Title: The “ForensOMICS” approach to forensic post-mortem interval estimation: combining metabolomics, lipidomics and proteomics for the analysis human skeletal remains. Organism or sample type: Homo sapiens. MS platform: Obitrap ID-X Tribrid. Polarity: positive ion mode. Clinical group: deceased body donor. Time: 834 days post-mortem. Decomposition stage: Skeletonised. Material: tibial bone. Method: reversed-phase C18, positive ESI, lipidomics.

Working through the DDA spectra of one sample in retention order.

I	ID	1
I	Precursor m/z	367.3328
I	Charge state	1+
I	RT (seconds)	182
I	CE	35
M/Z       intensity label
70.0650   5         C4H8N+
72.0806   100       C4H10N+
84.0806   3
112.0756  3
129.1021  59        C6H13N2O+
239.2370  1
296.2586  2
349.3220  2
367.3332  3         precursor
$$$$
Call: Best ion formula, uncertain: C22H43N2O2+. (p = 0.73)

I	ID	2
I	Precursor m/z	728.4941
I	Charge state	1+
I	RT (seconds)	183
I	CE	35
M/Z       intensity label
89.0598   6
107.0857  10        C8H11+
121.1014  5         C9H13+
123.0807  8         C8H11O+
125.0963  15        C8H13O+
135.1170  7         C10H15+
153.0914  18        C9H13O2+
171.1020  10        C9H15O3+
181.1224  8         C11H17O2+
205.1593  5         C14H21O+
233.1540  8         C15H21O2+
239.1649  6         C14H23O3+
251.1647  51        C15H23O3+
269.1753  14        C15H25O4+
317.2116  8         C20H29O3+
335.2223  13        C20H31O4+
353.2332  9         C20H33O5+
393.2654  9
405.2648  5
433.2966  5
447.3117  14        C27H43O5+
465.3220  22        C27H45O6+
473.3265  6
625.4099  8         C38H57O7+
643.4210  33        C38H59O8+ loss of CH11NO3
661.4310  100       C38H61O9+ loss of CH9NO2
679.4415  34        C38H63O10+ loss of CH7NO
728.4951  33        precursor
$$$$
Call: C39H70NO11+; most likely C39H66O11 as [M+NH4]+. No structure assigned. (p = 0.98)

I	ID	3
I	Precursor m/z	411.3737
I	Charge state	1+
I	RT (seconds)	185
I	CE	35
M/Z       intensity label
70.0649   2
72.0807   1
86.0596   1
130.0647  3
144.0805  29        C10H10N+
155.0725  1
156.0806  2
158.0961  4
168.0805  3
169.0883  3
170.0961  7         C12H12N+
182.0961  1
184.1118  5         C13H14N+
368.3322  1
382.3475  29        C27H44N+ loss of CH3N
394.3471  100       C28H44N+ loss of NH3
394.3778  2
411.3730  5         precursor
$$$$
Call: C28H47N2+; most likely C28H46N2 as [M+H]+. No structure assigned. Likely class: Indoles and derivatives. (p = 0.94).
Structure candidates for C28H46N2 [M+H]+, most likely first: 1-heptadecyl-2,3,4,9-tetrahydro-1H-pyrido[3,4-b]indole, CCCCCCCCCCCCCCCCCC1NCCc2c1[nH]c1ccccc21, p=0.45 | CCCCCCCCCCCCCCCCC1(C)NCCc2c1[nH]c1ccccc21 (in silico), p=0.03 | none of these, p=0.52

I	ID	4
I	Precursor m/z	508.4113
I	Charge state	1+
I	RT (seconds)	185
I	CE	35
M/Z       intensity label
70.0650   6         C4H8N+
72.0806   11        C4H10N+
83.1012   3
86.0599   100       C4H8NO+
89.0596   7
97.9400   3
104.1068  3
133.0859  3
184.0732  4
185.1281  5         C9H17N2O2+
316.7119  3
352.3214  14        C22H42NO2+
357.1264  3
380.3168  31        C23H42NO3+
419.3275  4         C25H43N2O3+ loss of C4H11NO
490.4001  6         C29H52N3O3+ loss of H2O
508.4125  6         precursor
$$$$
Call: Formula C29H53N3O4 ([M+H]+), rings plus double bonds: 5. No structure assigned.

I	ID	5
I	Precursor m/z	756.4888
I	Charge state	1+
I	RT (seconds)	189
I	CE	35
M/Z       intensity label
89.0595   30        C4H9O2+
107.0852  12        C8H11+
125.0961  11        C8H13O+
133.0856  22
153.0906  15        C9H13O2+
155.0701  15        C8H11O3+
171.1016  10        C9H15O3+
177.1118  19        C8H17O4+
221.1390  9         C10H21O5+
267.1589  13        C15H23O4+
277.2627  8
279.1589  68        C16H23O4+
321.2056  13        C19H29O4+
345.2065  10        C21H29O4+
363.2162  16        C21H31O5+
387.2554  11        C27H33NO+•
421.2602  18
458.0463  9
475.3055  29        C28H43O6+
493.3171  23        C28H45O7+
627.4265  15        C38H59O7+
635.0165  8
653.4033  14        C39H57O8+
671.4153  65        C39H59O9+ loss of CH11NO3
689.4262  100       C39H61O10+ loss of CH9NO2
707.4374  35        C39H63O11+ loss of CH7NO
709.3181  10
756.4882  60        precursor
$$$$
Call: C40H70NO12+; most likely C40H66O12 as [M+NH4]+. No structure assigned. (p = 0.96)
